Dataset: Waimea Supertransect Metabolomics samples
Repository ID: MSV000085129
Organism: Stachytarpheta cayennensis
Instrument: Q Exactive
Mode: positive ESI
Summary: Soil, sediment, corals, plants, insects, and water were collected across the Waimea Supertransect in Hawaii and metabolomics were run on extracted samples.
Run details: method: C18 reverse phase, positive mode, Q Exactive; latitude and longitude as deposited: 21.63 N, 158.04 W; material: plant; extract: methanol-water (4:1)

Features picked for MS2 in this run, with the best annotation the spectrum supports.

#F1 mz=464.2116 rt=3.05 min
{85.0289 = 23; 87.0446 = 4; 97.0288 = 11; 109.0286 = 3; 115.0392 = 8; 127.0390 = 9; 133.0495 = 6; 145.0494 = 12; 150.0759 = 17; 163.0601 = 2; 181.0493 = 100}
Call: Ion C20H34NO11+, likely [M+NH4]+ of C20H30O11; structure open. (p = 0.93).
Annotated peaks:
- 181.0493: C9H9O4+
- 150.0759: C5H12NO4+
- 145.0494: C6H9O4+
- 133.0495: C5H9O4+
- 127.0390: C6H7O3+
- 115.0392: C5H7O3+
- 97.0288: C5H5O2+
- 85.0289: C4H5O2+

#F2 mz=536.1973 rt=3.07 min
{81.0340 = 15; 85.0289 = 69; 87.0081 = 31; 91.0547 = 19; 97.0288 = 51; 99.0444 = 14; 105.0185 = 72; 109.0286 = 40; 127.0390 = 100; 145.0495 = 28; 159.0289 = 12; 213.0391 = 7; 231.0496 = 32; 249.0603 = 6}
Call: Ion C22H34NO14+, likely [M+NH4]+ of C22H30O14; structure open. Likely class: Organooxygen compounds. (p = 0.99).
Annotated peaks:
- 249.0603: C9H13O8+
- 231.0496: C9H11O7+
- 213.0391: C9H9O6+
- 159.0289: C6H7O5+
- 145.0495: C6H9O4+
- 127.0390: C6H7O3+
- 109.0286: C6H5O2+
- 105.0185: C3H5O4+
- 99.0444: C5H7O2+
- 97.0288: C5H5O2+
- 91.0547: C7H7+
- 87.0081: C3H3O3+
- 85.0289: C4H5O2+
- 81.0340: C5H5O+

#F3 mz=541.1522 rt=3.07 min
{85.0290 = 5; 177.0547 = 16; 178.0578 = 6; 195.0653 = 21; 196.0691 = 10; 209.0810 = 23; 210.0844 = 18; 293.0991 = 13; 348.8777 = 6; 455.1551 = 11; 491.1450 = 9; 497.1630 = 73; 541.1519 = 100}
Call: Ion C22H30NaO14+, likely [M+Na]+ of C22H30O14; structure open. (p = 0.96).
Annotated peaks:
- 541.1519: C22H30NaO14+ (precursor)
- 497.1630: C21H30NaO12+ loss of CO2
- 455.1551: C21H27O11+ loss of CH3NaO3
- 209.0810: C11H13O4+
- 195.0653: C10H11O4+
- 177.0547: C10H9O3+
- 85.0290: C4H5O2+

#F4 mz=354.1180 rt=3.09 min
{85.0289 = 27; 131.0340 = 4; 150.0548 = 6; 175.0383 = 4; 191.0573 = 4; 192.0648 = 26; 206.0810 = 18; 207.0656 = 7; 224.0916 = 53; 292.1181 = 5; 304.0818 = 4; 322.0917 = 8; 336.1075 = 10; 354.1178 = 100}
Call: Composition C16H20NO8+; not identified further. (p = 1.00).
Annotated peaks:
- 354.1178: C16H20NO8+ (precursor)
- 336.1075: C16H18NO7+ loss of H2O
- 304.0818: C15H14NO6+ loss of CH6O2
- 292.1181: C15H18NO5+ loss of CH2O3
- 224.0916: C11H14NO4+
- 207.0656: C11H11O4+
- 206.0810: C11H12NO3+
- 175.0383: C10H7O3+
- 150.0548: C8H8NO2+
- 131.0340: C5H7O4+
- 85.0289: C4H5O2+

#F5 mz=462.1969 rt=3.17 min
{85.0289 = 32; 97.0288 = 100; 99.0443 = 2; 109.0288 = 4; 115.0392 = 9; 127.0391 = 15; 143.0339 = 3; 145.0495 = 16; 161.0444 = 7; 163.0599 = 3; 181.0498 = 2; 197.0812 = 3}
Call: Ion C20H32NO11+, likely [M+NH4]+ of C20H28O11; structure open. Likely class: Organooxygen compounds. (p = 0.96).
Annotated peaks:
- 161.0444: C6H9O5+
- 145.0495: C6H9O4+
- 127.0391: C6H7O3+
- 115.0392: C5H7O3+
- 97.0288: C5H5O2+
- 85.0289: C4H5O2+

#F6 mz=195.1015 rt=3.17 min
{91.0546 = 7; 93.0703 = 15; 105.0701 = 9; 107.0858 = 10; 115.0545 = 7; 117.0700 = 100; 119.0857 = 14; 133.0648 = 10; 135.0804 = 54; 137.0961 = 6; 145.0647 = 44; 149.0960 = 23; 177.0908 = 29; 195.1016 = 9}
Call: Composition C11H15O3+; not identified further. (p = 1.00).
Annotated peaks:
- 195.1016: C11H15O3+ (precursor)
- 177.0908: C11H13O2+ loss of H2O
- 149.0960: C10H13O+ loss of CH2O2
- 145.0647: C10H9O+ loss of CH6O2
- 137.0961: C9H13O+ loss of C2H2O2
- 135.0804: C9H11O+ loss of C2H4O2
- 133.0648: C9H9O+ loss of C2H6O2
- 119.0857: C9H11+ loss of C2H4O3
- 117.0700: C9H9+ loss of C2H6O3
- 115.0545: C9H7+ loss of C2H8O3
- 107.0858: C8H11+ loss of C3H4O3
- 105.0701: C8H9+ loss of C3H6O3
- 93.0703: C7H9+
- 91.0546: C7H7+

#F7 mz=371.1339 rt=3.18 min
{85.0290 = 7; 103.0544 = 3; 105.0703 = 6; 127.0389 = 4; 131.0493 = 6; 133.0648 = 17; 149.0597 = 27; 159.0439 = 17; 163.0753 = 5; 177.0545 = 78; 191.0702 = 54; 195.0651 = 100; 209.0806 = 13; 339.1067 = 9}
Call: Level 3: related to the [M+H]+ ion of Dehydrologanin, COC(=O)C1=COC(OC2OC(CO)C(O)C(O)C2O)C2C(C)C(=O)CC12, with -H2O (-18.0106 Da). 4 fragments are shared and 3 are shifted. That gives C17H23O9+. The link is tentative.
Annotated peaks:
- 209.0806: C11H13O4+
- 195.0651: C10H11O4+
- 191.0702: C11H11O3+
- 177.0545: C10H9O3+
- 163.0753: C10H11O2+
- 159.0439: C10H7O2+
- 149.0597: C9H9O2+
- 133.0648: C9H9O+
- 131.0493: C9H7O+
- 103.0544: C8H7+

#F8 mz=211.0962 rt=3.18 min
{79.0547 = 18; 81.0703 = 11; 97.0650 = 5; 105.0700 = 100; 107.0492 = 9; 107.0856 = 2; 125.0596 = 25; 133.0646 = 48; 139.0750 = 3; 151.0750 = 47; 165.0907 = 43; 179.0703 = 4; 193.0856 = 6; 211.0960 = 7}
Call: Composition C11H15O4+; not identified further. (p = 1.00).
Ranked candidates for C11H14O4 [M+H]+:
- 0.04 COC(=O)C1CC=CC2(C)COC(=O)C12
- 0.03 COC(=O)C1CC=CC2C(C)OC(=O)C12
- 0.03 COC(=O)C1COC(=O)C2=C(C)CCC21 (in silico)
- 0.90 none of these
Annotated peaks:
- 211.0960: C11H15O4+ (precursor)
- 193.0856: C11H13O3+ loss of H2O
- 179.0703: C10H11O3+ loss of CH4O
- 165.0907: C10H13O2+ loss of CH2O2
- 151.0750: C9H11O2+ loss of C2H4O2
- 133.0646: C9H9O+ loss of C2H6O3
- 125.0596: C7H9O2+ loss of C4H6O2
- 107.0492: C7H7O+
- 105.0700: C8H9+
- 97.0650: C6H9O+
- 81.0703: C6H9+
- 79.0547: C6H7+

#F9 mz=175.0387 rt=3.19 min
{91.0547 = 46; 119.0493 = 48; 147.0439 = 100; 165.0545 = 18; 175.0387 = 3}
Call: Composition C10H7O3+; not identified further. (p = 1.00).
Annotated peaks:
- 175.0387: C10H7O3+ (precursor)
- 147.0439: C9H7O2+ loss of CO
- 119.0493: C8H7O+ loss of C2O2
- 91.0547: C7H7+ loss of C3O3

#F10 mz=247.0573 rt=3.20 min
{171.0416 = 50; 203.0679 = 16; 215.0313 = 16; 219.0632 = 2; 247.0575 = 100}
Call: Ion C11H12NaO5+, likely [M+Na]+ of C11H12O5; structure open. (p = 0.91).
Annotated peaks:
- 247.0575: C11H12NaO5+ (precursor)
- 219.0632: C10H12NaO4+ loss of CO
- 215.0313: C10H8NaO4+ loss of CH4O
- 203.0679: C10H12NaO3+ loss of CO2
- 171.0416: C9H8NaO2+ loss of C2H4O3

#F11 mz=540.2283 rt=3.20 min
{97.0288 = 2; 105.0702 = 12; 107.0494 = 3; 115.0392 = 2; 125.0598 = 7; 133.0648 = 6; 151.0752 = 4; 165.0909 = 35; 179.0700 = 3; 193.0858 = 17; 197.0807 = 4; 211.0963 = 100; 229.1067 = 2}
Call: Ion C22H38NO14+, likely [M+NH4]+ of C22H34O14; structure open. Likely class: Prenol lipids. (p = 1.00).
Annotated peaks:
- 211.0963: C11H15O4+
- 197.0807: C10H13O4+
- 193.0858: C11H13O3+
- 165.0909: C10H13O2+
- 151.0752: C9H11O2+
- 133.0648: C9H9O+
- 125.0598: C7H9O2+
- 105.0702: C8H9+

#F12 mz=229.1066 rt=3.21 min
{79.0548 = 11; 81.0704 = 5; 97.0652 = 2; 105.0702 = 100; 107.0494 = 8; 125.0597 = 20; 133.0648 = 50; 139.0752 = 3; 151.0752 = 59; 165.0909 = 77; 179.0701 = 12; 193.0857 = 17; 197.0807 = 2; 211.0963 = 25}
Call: Ion C11H17O5+, likely [M+H]+ of C11H16O5; structure open. (p = 0.98).
Ranked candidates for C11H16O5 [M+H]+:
- 0.08 COC(=O)C1C(O)CCC2C(C)OC(=O)C21
- 0.04 COC(=O)C1COC(=O)C2C(C)C(O)CC12
- 0.88 none of these
Annotated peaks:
- 211.0963: C11H15O4+ loss of H2O
- 193.0857: C11H13O3+ loss of 2 H2O
- 179.0701: C10H11O3+ loss of CH6O2
- 165.0909: C10H13O2+ loss of CH2O2 + H2O
- 151.0752: C9H11O2+ loss of C2H6O3
- 133.0648: C9H9O+ loss of C2H8O4
- 125.0597: C7H9O2+
- 107.0494: C7H7O+
- 105.0702: C8H9+
- 81.0704: C6H9+
- 79.0548: C6H7+

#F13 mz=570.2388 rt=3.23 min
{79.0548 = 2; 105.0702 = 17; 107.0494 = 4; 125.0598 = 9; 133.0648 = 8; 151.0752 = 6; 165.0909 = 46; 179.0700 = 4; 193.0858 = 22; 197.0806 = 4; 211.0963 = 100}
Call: Ion C23H40NO15+, likely [M+NH4]+ of C23H36O15; structure open. Likely class: Prenol lipids. (p = 0.99).
Annotated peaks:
- 211.0963: C11H15O4+
- 197.0806: C10H13O4+
- 193.0858: C11H13O3+
- 165.0909: C10H13O2+
- 151.0752: C9H11O2+
- 133.0648: C9H9O+
- 125.0598: C7H9O2+
- 105.0702: C8H9+

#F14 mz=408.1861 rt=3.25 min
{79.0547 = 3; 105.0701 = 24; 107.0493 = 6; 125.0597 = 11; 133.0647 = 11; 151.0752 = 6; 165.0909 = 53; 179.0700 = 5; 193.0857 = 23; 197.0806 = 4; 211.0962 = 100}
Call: Ion C17H30NO10+, likely [M+NH4]+ of C17H26O10; structure open. Likely class: Prenol lipids. (p = 1.00).
Ranked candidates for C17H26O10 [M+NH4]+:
- 0.13 Mussaenoside, COC(=O)C1=COC(OC2OC(CO)C(O)C(O)C2O)C2C1CCC2(C)O
- 0.09 COC(=O)C1COC(OC2OC(CO)C(O)C(O)C2O)C2C(CO)=CCC12
- 0.78 none of these
Annotated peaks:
- 211.0962: C11H15O4+
- 193.0857: C11H13O3+
- 179.0700: C10H11O3+
- 165.0909: C10H13O2+
- 151.0752: C9H11O2+
- 133.0647: C9H9O+
- 125.0597: C7H9O2+
- 107.0493: C7H7O+
- 105.0701: C8H9+

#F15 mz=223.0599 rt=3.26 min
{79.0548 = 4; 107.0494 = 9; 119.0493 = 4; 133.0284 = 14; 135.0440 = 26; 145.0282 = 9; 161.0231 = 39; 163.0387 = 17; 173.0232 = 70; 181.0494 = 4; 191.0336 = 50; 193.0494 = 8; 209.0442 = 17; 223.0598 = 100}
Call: Composition C11H11O5+; not identified further. (p = 1.00).
Annotated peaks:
- 223.0598: C11H11O5+ (precursor)
- 209.0442: C10H9O5+ loss of CH2
- 193.0494: C10H9O4+ loss of CH2O
- 191.0336: C10H7O4+ loss of CH4O
- 181.0494: C9H9O4+ loss of C2H2O
- 163.0387: C9H7O3+ loss of C2H4O2
- 161.0231: C9H5O3+ loss of C2H6O2
- 145.0282: C9H5O2+ loss of C2H6O3
- 135.0440: C8H7O2+ loss of C3H4O3
- 133.0284: C8H5O2+ loss of C3H6O3
- 119.0493: C8H7O+
- 107.0494: C7H7O+
- 79.0548: C6H7+

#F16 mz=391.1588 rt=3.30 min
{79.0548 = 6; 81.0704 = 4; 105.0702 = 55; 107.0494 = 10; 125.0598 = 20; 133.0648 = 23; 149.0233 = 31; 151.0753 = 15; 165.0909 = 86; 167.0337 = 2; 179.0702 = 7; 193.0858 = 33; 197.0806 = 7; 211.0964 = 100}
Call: Ion C17H27O10+, likely [M+H]+ of C17H26O10; structure open. Likely class: Prenol lipids. (p = 0.98).
Ranked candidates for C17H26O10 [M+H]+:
- 0.17 Mussaenoside, COC(=O)C1=COC(OC2OC(CO)C(O)C(O)C2O)C2C1CCC2(C)O
- 0.08 COC(=O)C1COC(OC2OC(CO)C(O)C(O)C2O)C2C(CO)=CCC12
- 0.05 COC(=O)C1COC(=O)C2C(C)CC(OC3OC(CO)C(O)C(O)C3O)C12
- 0.05 COC(=O)C1=COC(OCC2OC(O)C(O)C(O)C2O)C2C1CCC2(C)O
- 0.65 none of these
Annotated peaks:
- 211.0964: C11H15O4+
- 197.0806: C10H13O4+
- 193.0858: C11H13O3+
- 179.0702: C10H11O3+
- 165.0909: C10H13O2+
- 151.0753: C9H11O2+
- 149.0233: C8H5O3+
- 133.0648: C9H9O+
- 125.0598: C7H9O2+
- 107.0494: C7H7O+
- 105.0702: C8H9+
- 81.0704: C6H9+
- 79.0548: C6H7+

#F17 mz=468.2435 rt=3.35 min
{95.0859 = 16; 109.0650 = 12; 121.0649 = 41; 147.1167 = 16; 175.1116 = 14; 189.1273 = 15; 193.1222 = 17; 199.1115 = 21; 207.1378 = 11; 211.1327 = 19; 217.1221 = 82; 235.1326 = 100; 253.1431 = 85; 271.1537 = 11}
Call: Ion C20H38NO11+, likely [M+NH4]+ of C20H34O11; structure open. (p = 0.99).
Annotated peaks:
- 271.1537: C14H23O5+
- 253.1431: C14H21O4+
- 235.1326: C14H19O3+
- 217.1221: C14H17O2+
- 211.1327: C12H19O3+
- 207.1378: C13H19O2+
- 199.1115: C14H15O+
- 193.1222: C12H17O2+
- 189.1273: C13H17O+
- 175.1116: C12H15O+
- 147.1167: C11H15+
- 121.0649: C8H9O+
- 109.0650: C7H9O+
- 95.0859: C7H11+

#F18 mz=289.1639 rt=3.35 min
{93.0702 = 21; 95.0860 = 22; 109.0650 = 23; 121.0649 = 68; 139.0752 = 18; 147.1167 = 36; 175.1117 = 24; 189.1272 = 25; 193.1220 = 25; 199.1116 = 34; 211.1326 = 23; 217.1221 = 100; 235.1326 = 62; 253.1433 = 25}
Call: Ion C14H25O6+, likely [M+H]+ of C14H24O6; structure open. (p = 0.99).
Ranked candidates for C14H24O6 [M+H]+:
- 0.30 3,10-dihydroxy-4,9-dimethyldodec-6-enedioic acid, CC(CC=CCC(C)C(O)CC(=O)O)C(O)CC(=O)O
- 0.70 none of these
Annotated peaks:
- 253.1433: C14H21O4+ loss of 2 H2O
- 235.1326: C14H19O3+ loss of 3 H2O
- 217.1221: C14H17O2+ loss of H8O4
- 211.1326: C12H19O3+ loss of C2H6O3
- 199.1116: C14H15O+ loss of H10O5
- 193.1220: C12H17O2+ loss of C2H8O4
- 189.1272: C13H17O+
- 175.1117: C12H15O+
- 147.1167: C11H15+
- 139.0752: C8H11O2+
- 121.0649: C8H9O+
- 109.0650: C7H9O+
- 95.0860: C7H11+
- 93.0702: C7H9+

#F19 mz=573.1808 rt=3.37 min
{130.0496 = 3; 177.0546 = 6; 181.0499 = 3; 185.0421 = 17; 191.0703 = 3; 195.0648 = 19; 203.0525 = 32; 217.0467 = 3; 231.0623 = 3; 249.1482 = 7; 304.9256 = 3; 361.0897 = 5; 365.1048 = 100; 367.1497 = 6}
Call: Unknown.

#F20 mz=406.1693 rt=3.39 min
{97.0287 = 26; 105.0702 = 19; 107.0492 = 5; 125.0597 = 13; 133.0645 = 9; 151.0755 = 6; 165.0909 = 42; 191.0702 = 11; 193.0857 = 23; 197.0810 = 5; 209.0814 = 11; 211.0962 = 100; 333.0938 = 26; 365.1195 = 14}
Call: Ion C17H28NO10+, likely [M+NH4]+ of C17H24O10; structure open. Likely class: Prenol lipids. (p = 0.95).
Annotated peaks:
- 211.0962: C11H15O4+
- 209.0814: C11H13O4+
- 197.0810: C10H13O4+
- 193.0857: C11H13O3+
- 191.0702: C11H11O3+
- 165.0909: C10H13O2+
- 151.0755: C9H11O2+
- 133.0645: C9H9O+
- 125.0597: C7H9O2+
- 107.0492: C7H7O+
- 105.0702: C8H9+
- 97.0287: C5H5O2+

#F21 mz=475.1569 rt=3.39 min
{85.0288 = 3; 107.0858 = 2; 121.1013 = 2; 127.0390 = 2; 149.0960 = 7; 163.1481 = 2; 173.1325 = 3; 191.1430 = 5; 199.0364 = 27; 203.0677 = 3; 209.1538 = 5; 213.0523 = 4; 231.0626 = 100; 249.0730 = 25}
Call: Composition C22H28NaO10+; not identified further. (p = 0.98).
Ranked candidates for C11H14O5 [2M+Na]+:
- 0.30 Genipin, COC(=O)C1=COC(O)C2C(CO)=CCC12
- 0.70 none of these
Annotated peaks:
- 249.0730: C11H14NaO5+
- 231.0626: C11H12NaO4+
- 213.0523: C11H10NaO3+
- 209.1538: C13H21O2+
- 199.0364: C10H8NaO3+
- 191.1430: C13H19O+
- 149.0960: C10H13O+

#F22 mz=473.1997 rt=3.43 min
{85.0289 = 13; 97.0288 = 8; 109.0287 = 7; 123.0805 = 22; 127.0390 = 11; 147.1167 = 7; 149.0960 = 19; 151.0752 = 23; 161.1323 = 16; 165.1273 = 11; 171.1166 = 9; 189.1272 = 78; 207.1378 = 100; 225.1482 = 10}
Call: Composition C22H33O11+; not identified further. (p = 0.99).
Annotated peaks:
- 225.1482: C13H21O3+
- 207.1378: C13H19O2+
- 189.1272: C13H17O+
- 171.1166: C13H15+
- 165.1273: C11H17O+
- 161.1323: C12H17+
- 151.0752: C9H11O2+
- 149.0960: C10H13O+
- 147.1167: C11H15+
- 127.0390: C6H7O3+
- 123.0805: C8H11O+
- 109.0287: C6H5O2+
- 97.0288: C5H5O2+
- 85.0289: C4H5O2+

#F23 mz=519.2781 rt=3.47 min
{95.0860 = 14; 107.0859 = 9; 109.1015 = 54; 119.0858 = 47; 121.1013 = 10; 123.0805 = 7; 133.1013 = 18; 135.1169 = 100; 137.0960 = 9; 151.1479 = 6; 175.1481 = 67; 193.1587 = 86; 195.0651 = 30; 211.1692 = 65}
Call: Composition C25H43O11+; not identified further. Likely class: Fatty Acyls. (p = 0.94).
Annotated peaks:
- 211.1692: C13H23O2+
- 195.0651: C10H11O4+
- 193.1587: C13H21O+
- 175.1481: C13H19+
- 151.1479: C11H19+
- 137.0960: C9H13O+
- 135.1169: C10H15+
- 133.1013: C10H13+
- 123.0805: C8H11O+
- 121.1013: C9H13+
- 119.0858: C9H11+
- 109.1015: C8H13+
- 107.0859: C8H11+
- 95.0860: C7H11+

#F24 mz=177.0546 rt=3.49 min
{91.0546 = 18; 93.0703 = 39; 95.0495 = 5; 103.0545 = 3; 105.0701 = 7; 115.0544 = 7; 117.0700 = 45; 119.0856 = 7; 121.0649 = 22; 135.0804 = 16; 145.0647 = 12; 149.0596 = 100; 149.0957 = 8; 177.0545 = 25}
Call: Composition C10H9O3+; not identified further. Likely class: Benzofurans. (p = 1.00).
Annotated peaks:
- 177.0545: C10H9O3+ (precursor)
- 149.0596: C9H9O2+ loss of CO
- 121.0649: C8H9O+ loss of C2O2
- 115.0544: C9H7+ loss of CH2O3
- 105.0701: C8H9+ loss of C2O3
- 95.0495: C6H7O+ loss of C4H2O2
- 93.0703: C7H9+ loss of C3O3
- 91.0546: C7H7+ loss of C3H2O3

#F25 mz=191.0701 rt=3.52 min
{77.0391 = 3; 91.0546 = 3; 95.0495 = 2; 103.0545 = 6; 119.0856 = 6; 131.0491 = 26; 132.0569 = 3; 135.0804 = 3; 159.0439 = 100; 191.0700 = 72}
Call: Composition C11H11O3+; not identified further. (p = 1.00).
Annotated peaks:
- 191.0700: C11H11O3+ (precursor)
- 159.0439: C10H7O2+ loss of CH4O
- 131.0491: C9H7O+ loss of C2H4O2
- 119.0856: C9H11+ loss of C2O3
- 103.0545: C8H7+ loss of C3H4O3

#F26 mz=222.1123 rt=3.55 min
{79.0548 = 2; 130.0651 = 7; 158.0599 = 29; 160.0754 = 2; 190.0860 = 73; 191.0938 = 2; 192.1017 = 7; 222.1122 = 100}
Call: Composition C12H16NO3+; not identified further. (p = 1.00).
Annotated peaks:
- 222.1122: C12H16NO3+ (precursor)
- 192.1017: C11H14NO2+ loss of CH2O
- 190.0860: C11H12NO2+ loss of CH4O
- 158.0599: C10H8NO+ loss of C2H8O2
- 130.0651: C9H8N+ loss of C3H8O3

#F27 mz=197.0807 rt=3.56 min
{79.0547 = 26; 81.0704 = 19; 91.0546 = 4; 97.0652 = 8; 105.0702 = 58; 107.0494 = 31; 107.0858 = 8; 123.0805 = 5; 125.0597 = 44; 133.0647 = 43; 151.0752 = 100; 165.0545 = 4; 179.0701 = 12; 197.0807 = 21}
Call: Ion C10H13O4+, likely [M+H]+ of C10H12O4; structure open. (p = 0.82).
Annotated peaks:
- 197.0807: C10H13O4+ (precursor)
- 179.0701: C10H11O3+ loss of H2O
- 165.0545: C9H9O3+ loss of CH4O
- 151.0752: C9H11O2+ loss of CH2O2
- 133.0647: C9H9O+ loss of CH2O2 + H2O
- 125.0597: C7H9O2+ loss of C3H4O2
- 123.0805: C8H11O+ loss of C2H2O3
- 107.0858: C8H11+ loss of C2H2O4
- 107.0494: C7H7O+ loss of C3H6O3
- 105.0702: C8H9+ loss of C2H4O4
- 97.0652: C6H9O+
- 81.0704: C6H9+
- 79.0547: C6H7+

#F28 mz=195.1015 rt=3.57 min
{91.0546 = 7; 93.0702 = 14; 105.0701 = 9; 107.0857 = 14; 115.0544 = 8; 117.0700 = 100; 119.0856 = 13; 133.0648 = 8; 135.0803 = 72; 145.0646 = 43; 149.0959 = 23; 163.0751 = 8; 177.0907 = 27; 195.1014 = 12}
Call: Composition C11H15O3+; not identified further. (p = 1.00).
Annotated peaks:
- 195.1014: C11H15O3+ (precursor)
- 177.0907: C11H13O2+ loss of H2O
- 163.0751: C10H11O2+ loss of CH4O
- 149.0959: C10H13O+ loss of CH2O2
- 145.0646: C10H9O+ loss of CH6O2
- 135.0803: C9H11O+ loss of C2H4O2
- 133.0648: C9H9O+ loss of C2H6O2
- 119.0856: C9H11+ loss of C2H4O3
- 117.0700: C9H9+ loss of C2H6O3
- 115.0544: C9H7+ loss of C2H8O3
- 107.0857: C8H11+ loss of C3H4O3
- 105.0701: C8H9+ loss of C3H6O3
- 93.0702: C7H9+
- 91.0546: C7H7+

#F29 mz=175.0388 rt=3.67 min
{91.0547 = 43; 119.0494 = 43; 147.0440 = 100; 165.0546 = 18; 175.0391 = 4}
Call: Composition C10H7O3+; not identified further. (p = 1.00).
Annotated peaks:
- 175.0391: C10H7O3+ (precursor)
- 147.0440: C9H7O2+ loss of CO
- 119.0494: C8H7O+ loss of C2O2
- 91.0547: C7H7+ loss of C3O3

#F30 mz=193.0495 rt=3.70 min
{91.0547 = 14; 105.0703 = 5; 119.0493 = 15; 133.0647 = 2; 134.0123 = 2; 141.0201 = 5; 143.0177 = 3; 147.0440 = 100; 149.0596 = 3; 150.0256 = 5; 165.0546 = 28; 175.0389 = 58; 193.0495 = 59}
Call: Composition C10H9O4+; not identified further. (p = 1.00).
Annotated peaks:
- 193.0495: C10H9O4+ (precursor)
- 175.0389: C10H7O3+ loss of H2O
- 165.0546: C9H9O3+ loss of CO
- 147.0440: C9H7O2+ loss of CH2O2
- 119.0493: C8H7O+ loss of C2H2O3
- 105.0703: C8H9+ loss of C2O4
- 91.0547: C7H7+
